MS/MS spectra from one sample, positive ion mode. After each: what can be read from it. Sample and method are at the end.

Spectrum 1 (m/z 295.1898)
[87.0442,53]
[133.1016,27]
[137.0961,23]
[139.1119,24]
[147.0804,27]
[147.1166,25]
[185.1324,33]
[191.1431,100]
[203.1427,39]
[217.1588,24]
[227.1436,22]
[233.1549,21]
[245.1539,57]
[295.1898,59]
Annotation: Likely formula C17H26O4 ([M+H]+, ion C17H27O4+). (p = 0.77). Observed at 215 s.
Peak formulas, by exact mass: 295.1898 precursor | 245.1539 C16H21O2+ loss of CH6O2 | 233.1549 C15H21O2+ loss of C2H6O2 | 227.1436 C16H19O+ loss of CH8O3 | 217.1588 C15H21O+ loss of C2H6O3 | 203.1427 C14H19O+ loss of C3H8O3 | 191.1431 C13H19O+ | 185.1324 C14H17+ | 147.1166 C11H15+ | 147.0804 C10H11O+ | 139.1119 C9H15O+ | 137.0961 C9H13O+ | 133.1016 C10H13+ | 87.0442 C4H7O2+

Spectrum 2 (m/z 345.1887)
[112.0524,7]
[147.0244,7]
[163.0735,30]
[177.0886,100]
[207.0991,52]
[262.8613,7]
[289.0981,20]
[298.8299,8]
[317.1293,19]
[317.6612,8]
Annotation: Not annotated. Observed at 216 s.

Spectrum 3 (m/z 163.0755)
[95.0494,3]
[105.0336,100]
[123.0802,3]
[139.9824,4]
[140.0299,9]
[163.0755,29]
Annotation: Composition C10H11O2+; not identified further. (p = 1.00). Observed at 217 s.
Peak formulas, by exact mass: 163.0755 precursor | 105.0336 C7H5O+ loss of C3H6O

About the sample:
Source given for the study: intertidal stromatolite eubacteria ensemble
Mass spectrometer: Q Exactive
Preparation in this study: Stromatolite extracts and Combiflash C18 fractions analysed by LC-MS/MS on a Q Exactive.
Setting: intertidal pool
Study: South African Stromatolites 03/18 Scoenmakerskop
